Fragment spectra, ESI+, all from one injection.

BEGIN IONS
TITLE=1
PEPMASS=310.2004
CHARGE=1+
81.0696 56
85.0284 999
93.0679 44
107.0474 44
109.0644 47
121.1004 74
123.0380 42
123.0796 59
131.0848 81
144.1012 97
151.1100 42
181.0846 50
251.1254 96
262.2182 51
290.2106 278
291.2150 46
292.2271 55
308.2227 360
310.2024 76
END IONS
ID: Level 3: CAR 10:3 | C17H27NO4 | [M+H]+. Double-bond position and branching are not determined. Eluted at 4.6 min.
Assigned peaks: 310.2024 = C17H28NO4+ precursor; 251.1254 = C14H19O4+; 181.0846 = C10H13O3+; 151.1100 = C10H15O+; 144.1012 = C7H14NO2+; 131.0848 = C10H11+; 121.1004 = C9H13+; 109.0644 = C7H9O+; 107.0474 = C7H7O+; 93.0679 = C7H9+; 85.0284 = C4H5O2+; 81.0696 = C6H9+

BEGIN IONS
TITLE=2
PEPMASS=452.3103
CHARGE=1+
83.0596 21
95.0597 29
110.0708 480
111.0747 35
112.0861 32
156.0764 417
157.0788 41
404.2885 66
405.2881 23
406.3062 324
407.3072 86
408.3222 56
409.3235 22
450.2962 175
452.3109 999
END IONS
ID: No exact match. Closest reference: FA 18:2 amide of histidine ([M+H]+ 418.3064), shifted by +34.0055 (+H2O2). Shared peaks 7, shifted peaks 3. Ion C24H42N3O5+, neutral C24H41N3O5. The link is tentative. Eluted at 4.6 min.
Assigned peaks: 452.3109 = C24H42N3O5+ precursor; 406.3062 = C23H40N3O3+; 156.0764 = C6H10N3O2+; 112.0861 = C5H10N3+; 110.0708 = C5H8N3+; 95.0597 = C5H7N2+; 83.0596 = C4H7N2+

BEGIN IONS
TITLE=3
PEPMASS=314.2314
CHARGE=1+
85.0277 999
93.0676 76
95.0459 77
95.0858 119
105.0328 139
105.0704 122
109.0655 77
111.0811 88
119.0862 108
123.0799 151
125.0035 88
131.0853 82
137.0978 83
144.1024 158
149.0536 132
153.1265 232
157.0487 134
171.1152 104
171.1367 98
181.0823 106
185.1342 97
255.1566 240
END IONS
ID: Fragments are those of a acylcarnitine. Mass fits CAR 10:1, C17H31NO4, as [M+H]+. Eluted at 4.9 min.
Assigned peaks: 255.1566 = C14H23O4+; 171.1367 = C10H19O2+; 171.1152 = C13H15+; 157.0487 = C7H9O4+; 153.1265 = C10H17O+; 144.1024 = C7H14NO2+; 131.0853 = C10H11+; 119.0862 = C9H11+; 111.0811 = C7H11O+; 109.0655 = C7H9O+; 105.0704 = C8H9+; 105.0328 = C7H5O+; 95.0858 = C7H11+; 93.0676 = C7H9+; 85.0277 = C4H5O2+

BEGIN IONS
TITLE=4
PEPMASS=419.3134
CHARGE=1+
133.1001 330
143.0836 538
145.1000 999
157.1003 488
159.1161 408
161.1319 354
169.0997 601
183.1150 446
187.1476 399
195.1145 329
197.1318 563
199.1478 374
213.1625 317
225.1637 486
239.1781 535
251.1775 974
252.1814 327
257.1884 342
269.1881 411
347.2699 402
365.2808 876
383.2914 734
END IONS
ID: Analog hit: 5beta-Bufol | CC(CCCC(C)(O)CO)C1CCC2C3C(O)CC4CC(O)CCC4(C)C3CC(O)C12C | [M+H-H2O]+ | delta -16.0313 | -CH4. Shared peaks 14, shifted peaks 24. That gives C26H43O4+. The formula is firmer than the structure. Eluted at 5.0 min.
Assigned peaks: 383.2914 = C26H39O2+; 365.2808 = C26H37O+; 347.2699 = C26H35+; 257.1884 = C18H25O+; 225.1637 = C17H21+; 213.1625 = C16H21+; 199.1478 = C15H19+; 197.1318 = C15H17+; 195.1145 = C15H15+; 187.1476 = C14H19+; 183.1150 = C14H15+; 169.0997 = C13H13+; 161.1319 = C12H17+; 159.1161 = C12H15+; 157.1003 = C12H13+; 145.1000 = C11H13+; 143.0836 = C11H11+; 133.1001 = C10H13+

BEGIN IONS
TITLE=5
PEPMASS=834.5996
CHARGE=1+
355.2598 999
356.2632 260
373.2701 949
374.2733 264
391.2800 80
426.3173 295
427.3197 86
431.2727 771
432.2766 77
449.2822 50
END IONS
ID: Composition C48H84NO10+; not identified further. Class: Steroids and steroid derivatives. Estimated probability 0.97. Eluted at 5.3 min.
Assigned peaks: 449.2822 = C33H37O+; 391.2800 = C24H39O4+; 373.2701 = C24H37O3+; 355.2598 = C24H35O2+

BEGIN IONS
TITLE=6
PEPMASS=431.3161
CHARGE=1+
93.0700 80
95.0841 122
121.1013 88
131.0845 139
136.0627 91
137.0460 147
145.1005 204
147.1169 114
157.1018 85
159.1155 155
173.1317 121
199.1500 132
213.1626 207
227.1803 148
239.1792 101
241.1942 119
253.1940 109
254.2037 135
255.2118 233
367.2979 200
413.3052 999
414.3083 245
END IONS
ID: Composition C27H43O4+; not identified further. Class: Steroids and steroid derivatives. Estimated probability 1.00. Eluted at 5.5 min.
Assigned peaks: 413.3052 = C27H41O3+; 367.2979 = C26H39O+; 255.2118 = C19H27+; 253.1940 = C19H25+; 241.1942 = C18H25+; 239.1792 = C18H23+; 227.1803 = C17H23+; 213.1626 = C16H21+; 173.1317 = C13H17+; 159.1155 = C12H15+; 157.1018 = C12H13+; 147.1169 = C11H15+; 145.1005 = C11H13+; 131.0845 = C10H11+; 121.1013 = C9H13+; 95.0841 = C7H11+; 93.0700 = C7H9+

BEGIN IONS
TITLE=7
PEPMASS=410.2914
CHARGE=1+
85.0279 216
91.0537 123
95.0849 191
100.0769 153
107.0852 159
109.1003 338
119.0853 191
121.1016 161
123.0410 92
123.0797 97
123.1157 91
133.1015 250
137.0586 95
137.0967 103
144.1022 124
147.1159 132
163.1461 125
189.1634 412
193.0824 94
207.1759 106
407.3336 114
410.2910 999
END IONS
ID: acylcarnitine; CAR 16:3;O; C23H39NO5; [M+H]+. Eluted at 5.5 min.
Assigned peaks: 410.2910 = C23H40NO5+ precursor; 207.1759 = C14H23O+; 189.1634 = C14H21+; 163.1461 = C12H19+; 147.1159 = C11H15+; 144.1022 = C7H14NO2+; 137.0967 = C9H13O+; 133.1015 = C10H13+; 123.1157 = C9H15+; 121.1016 = C9H13+; 119.0853 = C9H11+; 109.1003 = C8H13+; 107.0852 = C8H11+; 100.0769 = C5H10NO+; 95.0849 = C7H11+; 91.0537 = C7H7+; 85.0279 = C4H5O2+

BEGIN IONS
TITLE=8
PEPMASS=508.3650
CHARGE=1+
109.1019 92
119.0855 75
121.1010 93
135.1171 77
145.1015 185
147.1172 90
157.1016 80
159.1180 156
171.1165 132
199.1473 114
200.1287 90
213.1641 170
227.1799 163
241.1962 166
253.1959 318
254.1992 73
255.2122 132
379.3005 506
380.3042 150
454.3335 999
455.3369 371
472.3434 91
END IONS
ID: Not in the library, but it fragments like Anhydroscymnol (CC(CCC1OCC1CO)C1CCC2C3C(O)CC4CC(O)CCC4(C)C3CC(O)C12C) offset by +57.0215 = +C2H3NO. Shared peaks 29, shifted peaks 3. So [M+H]+ of C29H49NO6. The link is tentative. Eluted at 5.5 min.
Assigned peaks: 472.3434 = C29H46NO4+; 454.3335 = C29H44NO3+; 255.2122 = C19H27+; 253.1959 = C19H25+; 227.1799 = C17H23+; 213.1641 = C16H21+; 199.1473 = C15H19+; 171.1165 = C13H15+; 159.1180 = C12H15+; 157.1016 = C12H13+; 147.1172 = C11H15+; 145.1015 = C11H13+; 119.0855 = C9H11+; 109.1019 = C8H13+

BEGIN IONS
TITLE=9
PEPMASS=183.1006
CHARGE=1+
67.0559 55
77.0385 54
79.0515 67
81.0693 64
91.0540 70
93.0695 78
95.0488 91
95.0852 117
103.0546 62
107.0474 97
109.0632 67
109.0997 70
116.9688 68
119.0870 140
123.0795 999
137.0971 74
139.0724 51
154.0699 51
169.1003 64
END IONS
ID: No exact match. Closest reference: Godecke, O=C1CC2(CCCCC2)CO1 ([M+H]+ 155.1067), shifted by +27.9949 (+CO). 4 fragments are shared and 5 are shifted. Likely C10H14O3, observed as [M+H]+. The scaffold is a hypothesis. Eluted at 10.0 min.
Assigned peaks: 137.0971 = C9H13O+; 119.0870 = C9H11+; 109.0997 = C8H13+; 109.0632 = C7H9O+; 107.0474 = C7H7O+; 95.0852 = C7H11+; 95.0488 = C6H7O+; 93.0695 = C7H9+; 91.0540 = C7H7+; 81.0693 = C6H9+; 77.0385 = C6H5+

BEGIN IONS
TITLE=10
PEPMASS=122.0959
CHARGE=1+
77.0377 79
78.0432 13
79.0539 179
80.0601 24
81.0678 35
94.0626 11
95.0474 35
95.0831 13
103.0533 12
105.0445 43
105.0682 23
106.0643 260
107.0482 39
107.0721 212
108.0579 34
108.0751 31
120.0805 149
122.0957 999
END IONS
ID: C8H12N+; most likely C8H11N as [M+H]+. No structure assigned. Estimated probability 0.88. Eluted at 13.2 min.
Assigned peaks: 122.0957 = C8H12N+ precursor; 106.0643 = C7H8N+; 105.0682 = C8H9+; 81.0678 = C6H9+; 79.0539 = C6H7+; 77.0377 = C6H5+
Chance of each structure for C8H11N [M+H]+: 21% 2,4,6-Trimethylpyridine, Cc1cc(C)nc(C)c1; 4% 3,5-Xylidine, Cc1cc(C)cc(N)c1; 3% 2,3-Xylidine, Cc1cccc(N)c1C; 3% 2,4-Dimethylaniline, Cc1ccc(N)c(C)c1; 69% not listed

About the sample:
Source: Homo sapiens
Acquired on: maXis
Preparation in this study: Dry fecal swabs extracted with 90% ethanol, resuspended in 50% methanol; internal standards sulfonamides; C18 reverse-phase UHPLC, Bruker maXis Impact HD, positive ESI.
Material: feces (swab extract)
Extract: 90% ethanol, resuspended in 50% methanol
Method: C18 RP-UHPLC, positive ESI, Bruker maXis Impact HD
Data set: feeding study
